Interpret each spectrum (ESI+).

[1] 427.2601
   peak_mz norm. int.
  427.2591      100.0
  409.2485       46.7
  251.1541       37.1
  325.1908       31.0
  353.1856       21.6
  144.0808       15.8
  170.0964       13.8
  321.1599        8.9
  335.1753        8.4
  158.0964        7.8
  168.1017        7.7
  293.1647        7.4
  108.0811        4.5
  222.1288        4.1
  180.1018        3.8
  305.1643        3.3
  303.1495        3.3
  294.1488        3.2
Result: Likely formula C25H34N2O4 ([M+H]+, ion C25H35N2O4+). Likely class: Corynanthean-type alkaloids. (p = 0.99). Observed at 349 s.
Peak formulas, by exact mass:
427.2591 = precursor
409.2485 = C25H33N2O3+ (H2O lost)
353.1856 = C21H25N2O3+ (C4H10O lost)
325.1908 = C20H25N2O2+
294.1488 = C19H20NO2+
293.1647 = C19H21N2O+
251.1541 = C17H19N2+
222.1288 = C16H16N+
180.1018 = C10H14NO2+
170.0964 = C12H12N+
168.1017 = C9H14NO2+
158.0964 = C11H12N+
144.0808 = C10H10N+
108.0811 = C7H10N+

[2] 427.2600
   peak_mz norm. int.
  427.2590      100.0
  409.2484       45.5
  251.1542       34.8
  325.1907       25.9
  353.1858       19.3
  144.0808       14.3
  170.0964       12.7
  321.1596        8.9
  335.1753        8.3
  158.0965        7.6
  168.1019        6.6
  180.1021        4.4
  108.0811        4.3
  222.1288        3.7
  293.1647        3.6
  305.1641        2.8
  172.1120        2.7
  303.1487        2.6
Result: Likely formula C25H34N2O4 ([M+H]+, ion C25H35N2O4+). Likely class: Corynanthean-type alkaloids. (p = 0.99). Observed at 351 s.
Peak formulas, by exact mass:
427.2590 = precursor
409.2484 = C25H33N2O3+ (H2O lost)
353.1858 = C21H25N2O3+ (C4H10O lost)
325.1907 = C20H25N2O2+
293.1647 = C19H21N2O+
251.1542 = C17H19N2+
222.1288 = C16H16N+
180.1021 = C10H14NO2+
172.1120 = C12H14N+
170.0964 = C12H12N+
168.1019 = C9H14NO2+
158.0965 = C11H12N+
144.0808 = C10H10N+
108.0811 = C7H10N+

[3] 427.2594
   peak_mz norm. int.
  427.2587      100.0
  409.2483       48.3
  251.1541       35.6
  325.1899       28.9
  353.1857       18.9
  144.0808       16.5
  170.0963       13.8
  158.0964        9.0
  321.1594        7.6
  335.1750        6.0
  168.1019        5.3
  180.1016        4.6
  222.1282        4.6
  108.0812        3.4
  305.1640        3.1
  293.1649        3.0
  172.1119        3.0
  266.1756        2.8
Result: Likely formula C25H34N2O4 ([M+H]+, ion C25H35N2O4+). (p = 0.99). Observed at 352 s.
Peak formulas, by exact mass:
427.2587 = precursor
409.2483 = C25H33N2O3+ (H2O lost)
353.1857 = C21H25N2O3+ (C4H10O lost)
293.1649 = C19H21N2O+
266.1756 = C15H24NO3+
251.1541 = C17H19N2+
222.1282 = C16H16N+
180.1016 = C10H14NO2+
172.1119 = C12H14N+
170.0963 = C12H12N+
168.1019 = C9H14NO2+
158.0964 = C11H12N+
144.0808 = C10H10N+
108.0812 = C7H10N+

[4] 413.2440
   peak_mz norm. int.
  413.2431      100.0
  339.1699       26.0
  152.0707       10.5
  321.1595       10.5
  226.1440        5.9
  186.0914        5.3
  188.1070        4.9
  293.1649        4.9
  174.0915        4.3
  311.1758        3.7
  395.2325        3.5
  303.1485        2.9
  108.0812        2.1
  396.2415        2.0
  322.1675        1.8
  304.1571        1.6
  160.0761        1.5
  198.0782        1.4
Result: Best ion formula, uncertain: C24H33N2O4+. (p = 0.75). Observed at 352 s.
Peak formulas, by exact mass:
413.2431 = precursor
395.2325 = C24H31N2O3+ (H2O lost)
339.1699 = C20H23N2O3+ (C4H10O lost)
311.1758 = C19H23N2O2+
293.1649 = C19H21N2O+
226.1440 = C12H20NO3+
188.1070 = C12H14NO+
186.0914 = C12H12NO+
174.0915 = C11H12NO+
160.0761 = C10H10NO+
152.0707 = C8H10NO2+
108.0812 = C7H10N+

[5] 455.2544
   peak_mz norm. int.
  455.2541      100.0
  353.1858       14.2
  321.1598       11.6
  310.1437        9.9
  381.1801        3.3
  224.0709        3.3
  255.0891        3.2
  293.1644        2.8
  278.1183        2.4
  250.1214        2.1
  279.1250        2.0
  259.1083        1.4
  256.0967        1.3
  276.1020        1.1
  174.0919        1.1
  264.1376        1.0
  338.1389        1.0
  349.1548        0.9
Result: Likely formula C26H34N2O5 ([M+H]+, ion C26H35N2O5+). (p = 0.94). Observed at 357 s.
Peak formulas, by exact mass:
455.2541 = precursor
381.1801 = C22H25N2O4+ (C4H10O lost)
353.1858 = C21H25N2O3+
338.1389 = C20H20NO4+
321.1598 = C20H21N2O2+
310.1437 = C19H20NO3+
293.1644 = C19H21N2O+
279.1250 = C18H17NO2+•
278.1183 = C18H16NO2+
264.1376 = C18H18NO+
259.1083 = C14H15N2O3+
256.0967 = C15H14NO3+
255.0891 = C15H13NO3+•
224.0709 = C14H10NO2+
174.0919 = C11H12NO+

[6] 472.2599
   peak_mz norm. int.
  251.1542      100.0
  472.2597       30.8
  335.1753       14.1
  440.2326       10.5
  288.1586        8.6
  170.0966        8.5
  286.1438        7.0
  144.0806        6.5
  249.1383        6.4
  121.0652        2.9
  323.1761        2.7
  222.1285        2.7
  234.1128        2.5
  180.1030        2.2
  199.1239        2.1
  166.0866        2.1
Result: The ion is C29H34N3O3+. (p = 0.94). Observed at 358 s.
Peak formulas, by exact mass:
472.2597 = precursor
440.2326 = C28H30N3O2+ (CH4O lost)
335.1753 = C21H23N2O2+
286.1438 = C17H20NO3+
251.1542 = C17H19N2+
249.1383 = C17H17N2+
170.0966 = C12H12N+
144.0806 = C10H10N+

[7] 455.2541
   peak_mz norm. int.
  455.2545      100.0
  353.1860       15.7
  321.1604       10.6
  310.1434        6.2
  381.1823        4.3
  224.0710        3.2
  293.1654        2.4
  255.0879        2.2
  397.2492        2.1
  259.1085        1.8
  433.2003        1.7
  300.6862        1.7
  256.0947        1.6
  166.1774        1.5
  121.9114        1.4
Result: Likely formula C26H34N2O5 ([M+H]+, ion C26H35N2O5+). (p = 0.90). Observed at 359 s.
Peak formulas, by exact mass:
455.2545 = precursor
397.2492 = C24H33N2O3+ (C2H2O2 lost)
381.1823 = C22H25N2O4+ (C4H10O lost)
353.1860 = C21H25N2O3+
321.1604 = C20H21N2O2+
310.1434 = C19H20NO3+
293.1654 = C19H21N2O+
259.1085 = C14H15N2O3+
224.0710 = C14H10NO2+

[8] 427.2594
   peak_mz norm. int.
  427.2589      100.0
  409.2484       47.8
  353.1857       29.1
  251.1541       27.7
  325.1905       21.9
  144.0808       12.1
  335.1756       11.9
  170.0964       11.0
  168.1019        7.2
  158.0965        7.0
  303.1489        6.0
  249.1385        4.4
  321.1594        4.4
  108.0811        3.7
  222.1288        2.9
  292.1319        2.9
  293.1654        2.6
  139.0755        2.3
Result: Likely formula C25H34N2O4 ([M+H]+, ion C25H35N2O4+). Likely class: Corynanthean-type alkaloids. (p = 0.99). Observed at 360 s.
Peak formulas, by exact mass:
427.2589 = precursor
409.2484 = C25H33N2O3+ (H2O lost)
353.1857 = C21H25N2O3+ (C4H10O lost)
325.1905 = C20H25N2O2+
293.1654 = C19H21N2O+
251.1541 = C17H19N2+
249.1385 = C17H17N2+
222.1288 = C16H16N+
170.0964 = C12H12N+
168.1019 = C9H14NO2+
158.0965 = C11H12N+
144.0808 = C10H10N+
139.0755 = C8H11O2+
108.0811 = C7H10N+

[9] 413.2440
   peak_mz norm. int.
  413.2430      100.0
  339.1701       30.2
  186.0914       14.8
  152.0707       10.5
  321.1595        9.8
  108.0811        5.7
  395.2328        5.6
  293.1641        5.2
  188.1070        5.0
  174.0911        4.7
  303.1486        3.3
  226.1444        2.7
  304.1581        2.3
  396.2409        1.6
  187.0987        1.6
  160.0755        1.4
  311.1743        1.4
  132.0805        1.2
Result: Best ion formula, uncertain: C24H33N2O4+. (p = 0.75). Observed at 361 s.
Peak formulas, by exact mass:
413.2430 = precursor
395.2328 = C24H31N2O3+ (H2O lost)
339.1701 = C20H23N2O3+ (C4H10O lost)
226.1444 = C12H20NO3+
188.1070 = C12H14NO+
186.0914 = C12H12NO+
174.0911 = C11H12NO+
160.0755 = C10H10NO+
152.0707 = C8H10NO2+
108.0811 = C7H10N+

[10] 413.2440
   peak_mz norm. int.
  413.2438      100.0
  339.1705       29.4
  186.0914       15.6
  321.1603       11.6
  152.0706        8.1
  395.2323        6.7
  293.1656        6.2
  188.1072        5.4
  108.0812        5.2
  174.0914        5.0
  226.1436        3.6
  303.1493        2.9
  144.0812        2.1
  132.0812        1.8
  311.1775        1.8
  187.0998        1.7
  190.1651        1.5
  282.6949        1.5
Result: Best ion formula, uncertain: C24H33N2O4+. (p = 0.75). Observed at 363 s.
Peak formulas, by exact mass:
413.2438 = precursor
395.2323 = C24H31N2O3+ (H2O lost)
339.1705 = C20H23N2O3+ (C4H10O lost)
293.1656 = C19H21N2O+
226.1436 = C12H20NO3+
188.1072 = C12H14NO+
186.0914 = C12H12NO+
174.0914 = C11H12NO+
152.0706 = C8H10NO2+
144.0812 = C10H10N+
132.0812 = C9H10N+
108.0812 = C7H10N+

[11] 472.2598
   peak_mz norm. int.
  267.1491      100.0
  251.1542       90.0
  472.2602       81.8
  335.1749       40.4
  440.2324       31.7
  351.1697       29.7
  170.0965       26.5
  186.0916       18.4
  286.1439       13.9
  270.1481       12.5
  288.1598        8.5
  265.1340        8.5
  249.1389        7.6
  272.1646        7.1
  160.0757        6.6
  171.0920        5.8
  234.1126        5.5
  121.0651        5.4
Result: The ion is C29H34N3O3+. (p = 0.94). Observed at 363 s.
Peak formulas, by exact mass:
472.2602 = precursor
440.2324 = C28H30N3O2+ (CH4O lost)
351.1697 = C21H23N2O3+
335.1749 = C21H23N2O2+
288.1598 = C17H22NO3+
286.1439 = C17H20NO3+
272.1646 = C17H22NO2+
267.1491 = C17H19N2O+
265.1340 = C17H17N2O+
251.1542 = C17H19N2+
249.1389 = C17H17N2+
234.1126 = C13H16NO3+
186.0916 = C12H12NO+
171.0920 = C11H11N2+
170.0965 = C12H12N+
160.0757 = C10H10NO+
121.0651 = C8H9O+

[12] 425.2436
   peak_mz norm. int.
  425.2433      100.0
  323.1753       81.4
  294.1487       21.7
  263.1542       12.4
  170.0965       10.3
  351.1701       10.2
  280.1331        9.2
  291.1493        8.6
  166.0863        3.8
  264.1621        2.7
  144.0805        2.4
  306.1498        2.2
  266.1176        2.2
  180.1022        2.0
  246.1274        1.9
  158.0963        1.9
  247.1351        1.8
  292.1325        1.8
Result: Likely formula C25H32N2O4 ([M+H]+, ion C25H33N2O4+). (p = 0.81). Observed at 364 s.
Peak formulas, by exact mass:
425.2433 = precursor
351.1701 = C21H23N2O3+ (C4H10O lost)
323.1753 = C20H23N2O2+
294.1487 = C19H20NO2+
291.1493 = C19H19N2O+
280.1331 = C18H18NO2+
263.1542 = C18H19N2+
170.0965 = C12H12N+
166.0863 = C9H12NO2+

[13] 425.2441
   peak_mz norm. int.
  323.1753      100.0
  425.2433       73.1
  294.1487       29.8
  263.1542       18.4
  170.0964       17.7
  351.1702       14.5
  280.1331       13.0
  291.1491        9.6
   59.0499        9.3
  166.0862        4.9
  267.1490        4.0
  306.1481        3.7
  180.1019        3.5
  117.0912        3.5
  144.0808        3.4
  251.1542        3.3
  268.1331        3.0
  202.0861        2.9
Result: Likely formula C25H32N2O4 ([M+H]+, ion C25H33N2O4+). (p = 0.81). Observed at 371 s.
Peak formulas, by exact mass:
425.2433 = precursor
351.1702 = C21H23N2O3+ (C4H10O lost)
323.1753 = C20H23N2O2+
294.1487 = C19H20NO2+
291.1491 = C19H19N2O+
280.1331 = C18H18NO2+
267.1490 = C17H19N2O+
263.1542 = C18H19N2+
170.0964 = C12H12N+
166.0862 = C9H12NO2+
59.0499 = C3H7O+

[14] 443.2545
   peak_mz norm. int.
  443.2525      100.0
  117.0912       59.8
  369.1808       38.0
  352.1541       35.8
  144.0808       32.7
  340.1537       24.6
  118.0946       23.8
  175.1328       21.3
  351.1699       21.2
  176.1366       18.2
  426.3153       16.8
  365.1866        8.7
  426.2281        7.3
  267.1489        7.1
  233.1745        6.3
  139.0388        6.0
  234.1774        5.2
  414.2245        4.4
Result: Likely formula C25H34N2O5 ([M+H]+, ion C25H35N2O5+). (p = 0.93). Observed at 373 s.
Peak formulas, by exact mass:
443.2525 = precursor
426.2281 = C25H32NO5+ (NH3 lost)
369.1808 = C21H25N2O4+ (C4H10O lost)
365.1866 = C22H25N2O3+ (C3H10O2 lost)
340.1537 = C20H22NO4+
267.1489 = C17H19N2O+
233.1745 = C12H25O4+
175.1328 = C9H19O3+
144.0808 = C10H10N+
139.0388 = C7H7O3+
117.0912 = C6H13O2+

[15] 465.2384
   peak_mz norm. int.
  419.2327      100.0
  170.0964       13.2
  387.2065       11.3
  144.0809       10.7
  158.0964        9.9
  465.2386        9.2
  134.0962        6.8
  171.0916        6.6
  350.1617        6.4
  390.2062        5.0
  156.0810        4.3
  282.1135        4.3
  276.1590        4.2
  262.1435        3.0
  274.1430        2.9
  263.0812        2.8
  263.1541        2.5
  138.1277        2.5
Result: Likely formula C27H32N2O5 ([M+H]+, ion C27H33N2O5+). (p = 0.94). Observed at 374 s.
Peak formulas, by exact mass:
465.2386 = precursor
419.2327 = C26H31N2O3+ (CH2O2 lost)
390.2062 = C25H28NO3+ (C2H5NO2 lost)
387.2065 = C25H27N2O2+ (C2H6O3 lost)
282.1135 = C17H16NO3+
276.1590 = C16H22NO3+
171.0916 = C11H11N2+
170.0964 = C12H12N+
158.0964 = C11H12N+
156.0810 = C11H10N+
144.0809 = C10H10N+
134.0962 = C9H12N+

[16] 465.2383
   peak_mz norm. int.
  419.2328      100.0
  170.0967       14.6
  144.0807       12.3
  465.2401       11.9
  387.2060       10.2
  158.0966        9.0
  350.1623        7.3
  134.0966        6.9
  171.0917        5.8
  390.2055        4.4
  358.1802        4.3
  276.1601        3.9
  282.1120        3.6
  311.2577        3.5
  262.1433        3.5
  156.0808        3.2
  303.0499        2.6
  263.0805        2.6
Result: Likely formula C27H32N2O5 ([M+H]+, ion C27H33N2O5+). (p = 0.95). Observed at 375 s.
Peak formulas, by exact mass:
465.2401 = precursor
419.2328 = C26H31N2O3+ (CH2O2 lost)
387.2060 = C25H27N2O2+ (C2H6O3 lost)
358.1802 = C24H24NO2+
171.0917 = C11H11N2+
170.0967 = C12H12N+
158.0966 = C11H12N+
144.0807 = C10H10N+
134.0966 = C9H12N+

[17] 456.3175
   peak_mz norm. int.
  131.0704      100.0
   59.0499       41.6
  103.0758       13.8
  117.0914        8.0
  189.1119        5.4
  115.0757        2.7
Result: Likely formula C21H42O9 ([M+NH4]+, ion C21H46NO9+). Likely class: Organooxygen compounds. (p = 0.99). Observed at 378 s.
Chance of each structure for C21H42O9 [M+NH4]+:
15% CC(O)COC(C)COC(C)COC(C)COC(C)COC(C)COC(C)C(=O)O (in silico)
5% CC(O)COC(C)COC(C)COC(C)COC(C)COC(C)COCCC(=O)O
80% other
Peak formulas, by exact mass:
189.1119 = C9H17O4+
131.0704 = C6H11O3+
117.0914 = C6H13O2+
103.0758 = C5H11O2+
59.0499 = C3H7O+

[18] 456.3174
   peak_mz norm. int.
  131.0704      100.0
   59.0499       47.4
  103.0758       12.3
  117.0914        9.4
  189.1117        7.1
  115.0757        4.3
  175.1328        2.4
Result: Likely formula C21H42O9 ([M+NH4]+, ion C21H46NO9+). (p = 0.99). Observed at 381 s.
Chance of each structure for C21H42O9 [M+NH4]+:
15% CC(O)COC(C)COC(C)COC(C)COC(C)COC(C)COC(C)C(=O)O (in silico)
5% CC(O)COC(C)COC(C)COC(C)COC(C)COC(C)COCCC(=O)O
80% other
Peak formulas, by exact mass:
189.1117 = C9H17O4+
131.0704 = C6H11O3+
117.0914 = C6H13O2+
115.0757 = C6H11O2+
103.0758 = C5H11O2+
59.0499 = C3H7O+

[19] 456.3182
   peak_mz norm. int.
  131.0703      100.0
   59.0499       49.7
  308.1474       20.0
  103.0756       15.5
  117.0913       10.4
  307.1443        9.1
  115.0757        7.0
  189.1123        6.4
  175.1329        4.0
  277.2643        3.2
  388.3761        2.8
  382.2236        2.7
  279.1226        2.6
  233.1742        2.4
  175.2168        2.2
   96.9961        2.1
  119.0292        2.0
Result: Likely formula C21H42O9 ([M+NH4]+, ion C21H46NO9+). (p = 0.98). Observed at 383 s.
Chance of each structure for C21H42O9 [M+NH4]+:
15% CC(O)COC(C)COC(C)COC(C)COC(C)COC(C)COC(C)C(=O)O (in silico)
5% CC(O)COC(C)COC(C)COC(C)COC(C)COC(C)COCCC(=O)O
80% other
Peak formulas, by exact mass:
189.1123 = C9H17O4+
131.0703 = C6H11O3+
117.0913 = C6H13O2+
115.0757 = C6H11O2+
103.0756 = C5H11O2+
59.0499 = C3H7O+

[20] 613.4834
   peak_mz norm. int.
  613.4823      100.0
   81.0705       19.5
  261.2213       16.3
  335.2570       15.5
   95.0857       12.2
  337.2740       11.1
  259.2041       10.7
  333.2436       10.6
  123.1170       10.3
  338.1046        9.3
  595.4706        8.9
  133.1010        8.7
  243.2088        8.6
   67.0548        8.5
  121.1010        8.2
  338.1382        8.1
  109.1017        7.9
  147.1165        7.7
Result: Likely formula C39H64O5 ([M+H]+, ion C39H65O5+). (p = 0.91). Observed at 391 s.
Peak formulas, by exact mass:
613.4823 = precursor
337.2740 = C21H37O3+
333.2436 = C21H33O3+
261.2213 = C18H29O+
147.1165 = C11H15+
133.1010 = C10H13+
123.1170 = C9H15+
121.1010 = C9H13+
109.1017 = C8H13+
95.0857 = C7H11+
81.0705 = C6H9+
67.0548 = C5H7+

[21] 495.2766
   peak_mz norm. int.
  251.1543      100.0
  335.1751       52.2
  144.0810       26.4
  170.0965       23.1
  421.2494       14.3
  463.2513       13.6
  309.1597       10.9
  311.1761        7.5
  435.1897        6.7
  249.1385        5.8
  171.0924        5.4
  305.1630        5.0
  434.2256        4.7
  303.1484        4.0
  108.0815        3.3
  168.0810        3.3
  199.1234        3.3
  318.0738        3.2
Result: Likely formula C31H34N4O2 ([M+H]+, ion C31H35N4O2+). (p = 0.96). Observed at 394 s.
Chance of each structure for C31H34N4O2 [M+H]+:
34% C=CC1CN2CCc3c([nH]c4ccccc34)C2CC1C(C(=O)OC)C1NCCc2c1[nH]c1ccccc21
66% other
Peak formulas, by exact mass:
335.1751 = C21H23N2O2+
311.1761 = C19H23N2O2+
309.1597 = C19H21N2O2+
251.1543 = C17H19N2+
249.1385 = C17H17N2+
171.0924 = C11H11N2+
170.0965 = C12H12N+
144.0810 = C10H10N+

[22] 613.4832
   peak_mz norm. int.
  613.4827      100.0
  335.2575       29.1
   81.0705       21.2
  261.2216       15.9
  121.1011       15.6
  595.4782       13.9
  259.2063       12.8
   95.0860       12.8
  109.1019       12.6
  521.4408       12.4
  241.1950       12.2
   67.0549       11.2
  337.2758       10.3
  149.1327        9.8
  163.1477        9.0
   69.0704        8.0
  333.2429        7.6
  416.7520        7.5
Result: Likely formula C39H64O5 ([M+H]+, ion C39H65O5+). Likely class: Glycerolipids. (p = 0.92). Observed at 395 s.
Peak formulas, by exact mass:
613.4827 = precursor
335.2575 = C21H35O3+
333.2429 = C21H33O3+
261.2216 = C18H29O+
259.2063 = C18H27O+
241.1950 = C18H25+
163.1477 = C12H19+
149.1327 = C11H17+
121.1011 = C9H13+
109.1019 = C8H13+
95.0860 = C7H11+
81.0705 = C6H9+
69.0704 = C5H9+
67.0549 = C5H7+

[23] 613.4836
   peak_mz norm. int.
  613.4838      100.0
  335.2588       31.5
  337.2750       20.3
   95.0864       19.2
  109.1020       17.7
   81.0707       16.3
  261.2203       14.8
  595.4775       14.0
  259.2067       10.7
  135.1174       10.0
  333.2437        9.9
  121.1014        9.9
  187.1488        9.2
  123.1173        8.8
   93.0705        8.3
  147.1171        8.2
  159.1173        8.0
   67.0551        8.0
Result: Likely formula C39H64O5 ([M+H]+, ion C39H65O5+). Likely class: Glycerolipids. (p = 0.93). Observed at 396 s.
Peak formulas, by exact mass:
613.4838 = precursor
337.2750 = C21H37O3+
335.2588 = C21H35O3+
333.2437 = C21H33O3+
259.2067 = C18H27O+
187.1488 = C14H19+
159.1173 = C12H15+
147.1171 = C11H15+
135.1174 = C10H15+
123.1173 = C9H15+
121.1014 = C9H13+
109.1020 = C8H13+
95.0864 = C7H11+
93.0705 = C7H9+
81.0707 = C6H9+
67.0551 = C5H7+

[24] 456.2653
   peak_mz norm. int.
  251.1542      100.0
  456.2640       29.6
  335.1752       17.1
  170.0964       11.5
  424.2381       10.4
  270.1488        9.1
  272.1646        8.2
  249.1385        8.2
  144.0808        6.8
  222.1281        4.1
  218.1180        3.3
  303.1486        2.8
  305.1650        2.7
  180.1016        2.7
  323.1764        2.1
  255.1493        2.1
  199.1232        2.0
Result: The ion is C29H34N3O2+. (p = 0.96). Observed at 396 s.
Peak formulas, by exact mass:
456.2640 = precursor
424.2381 = C28H30N3O+ (CH4O lost)
335.1752 = C21H23N2O2+
272.1646 = C17H22NO2+
270.1488 = C17H20NO2+
251.1542 = C17H19N2+
249.1385 = C17H17N2+
222.1281 = C16H16N+
170.0964 = C12H12N+
144.0808 = C10H10N+

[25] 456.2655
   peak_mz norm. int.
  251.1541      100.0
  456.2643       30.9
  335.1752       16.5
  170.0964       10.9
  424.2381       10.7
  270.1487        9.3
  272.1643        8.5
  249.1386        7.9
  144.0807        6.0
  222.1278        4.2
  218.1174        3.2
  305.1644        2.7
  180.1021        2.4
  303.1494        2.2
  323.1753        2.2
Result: The ion is C29H34N3O2+. (p = 0.96). Observed at 397 s.
Peak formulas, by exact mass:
456.2643 = precursor
424.2381 = C28H30N3O+ (CH4O lost)
335.1752 = C21H23N2O2+
272.1643 = C17H22NO2+
270.1487 = C17H20NO2+
251.1541 = C17H19N2+
249.1386 = C17H17N2+
222.1278 = C16H16N+
170.0964 = C12H12N+
144.0807 = C10H10N+

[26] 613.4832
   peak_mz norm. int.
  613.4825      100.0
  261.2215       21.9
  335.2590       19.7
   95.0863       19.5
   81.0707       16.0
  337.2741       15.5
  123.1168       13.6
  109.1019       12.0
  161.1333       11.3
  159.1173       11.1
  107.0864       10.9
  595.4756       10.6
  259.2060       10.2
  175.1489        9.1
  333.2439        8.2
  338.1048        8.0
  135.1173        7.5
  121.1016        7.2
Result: Likely formula C39H64O5 ([M+H]+, ion C39H65O5+). Likely class: Glycerolipids. (p = 0.92). Observed at 397 s.
Peak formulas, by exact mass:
613.4825 = precursor
337.2741 = C21H37O3+
335.2590 = C21H35O3+
261.2215 = C18H29O+
259.2060 = C18H27O+
175.1489 = C13H19+
161.1333 = C12H17+
159.1173 = C12H15+
135.1173 = C10H15+
123.1168 = C9H15+
121.1016 = C9H13+
109.1019 = C8H13+
107.0864 = C8H11+
95.0863 = C7H11+
81.0707 = C6H9+

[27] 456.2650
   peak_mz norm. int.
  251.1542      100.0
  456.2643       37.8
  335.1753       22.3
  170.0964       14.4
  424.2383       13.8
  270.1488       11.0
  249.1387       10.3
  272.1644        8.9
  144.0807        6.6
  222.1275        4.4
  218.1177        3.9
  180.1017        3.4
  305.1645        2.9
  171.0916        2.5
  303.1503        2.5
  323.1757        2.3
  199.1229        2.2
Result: The ion is C29H34N3O2+. (p = 0.96). Observed at 398 s.
Peak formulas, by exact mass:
456.2643 = precursor
424.2383 = C28H30N3O+ (CH4O lost)
335.1753 = C21H23N2O2+
272.1644 = C17H22NO2+
270.1488 = C17H20NO2+
251.1542 = C17H19N2+
249.1387 = C17H17N2+
222.1275 = C16H16N+
170.0964 = C12H12N+
144.0807 = C10H10N+

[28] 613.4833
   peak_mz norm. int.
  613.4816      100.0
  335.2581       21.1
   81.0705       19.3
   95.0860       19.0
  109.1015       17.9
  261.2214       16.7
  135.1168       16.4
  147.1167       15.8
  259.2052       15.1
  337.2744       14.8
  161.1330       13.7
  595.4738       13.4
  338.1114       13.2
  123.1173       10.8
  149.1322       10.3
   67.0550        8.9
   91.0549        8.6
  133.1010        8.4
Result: Likely formula C39H64O5 ([M+H]+, ion C39H65O5+). (p = 0.93). Observed at 399 s.
Peak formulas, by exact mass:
613.4816 = precursor
595.4738 = C39H63O4+ (H2O lost)
337.2744 = C21H37O3+
335.2581 = C21H35O3+
261.2214 = C18H29O+
259.2052 = C18H27O+
161.1330 = C12H17+
149.1322 = C11H17+
147.1167 = C11H15+
135.1168 = C10H15+
133.1010 = C10H13+
123.1173 = C9H15+
109.1015 = C8H13+
95.0860 = C7H11+
91.0549 = C7H7+
81.0705 = C6H9+
67.0550 = C5H7+

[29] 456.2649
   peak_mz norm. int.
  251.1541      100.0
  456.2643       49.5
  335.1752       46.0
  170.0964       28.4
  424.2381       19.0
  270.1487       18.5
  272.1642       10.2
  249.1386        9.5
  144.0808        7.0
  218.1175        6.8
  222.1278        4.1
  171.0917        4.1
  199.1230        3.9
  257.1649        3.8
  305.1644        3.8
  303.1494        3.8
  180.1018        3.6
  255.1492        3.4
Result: The ion is C29H34N3O2+. (p = 0.96). Observed at 400 s.
Peak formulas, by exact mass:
456.2643 = precursor
424.2381 = C28H30N3O+ (CH4O lost)
335.1752 = C21H23N2O2+
272.1642 = C17H22NO2+
270.1487 = C17H20NO2+
251.1541 = C17H19N2+
249.1386 = C17H17N2+
222.1278 = C16H16N+
218.1175 = C13H16NO2+
171.0917 = C11H11N2+
170.0964 = C12H12N+
144.0808 = C10H10N+

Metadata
Organism: Hedera canariensis
Instrument: Orbitrap Fusion
Material: leaf
Setting: botanical garden, adult live plants
Project: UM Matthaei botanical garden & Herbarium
Tags: Plant peptides
Accession: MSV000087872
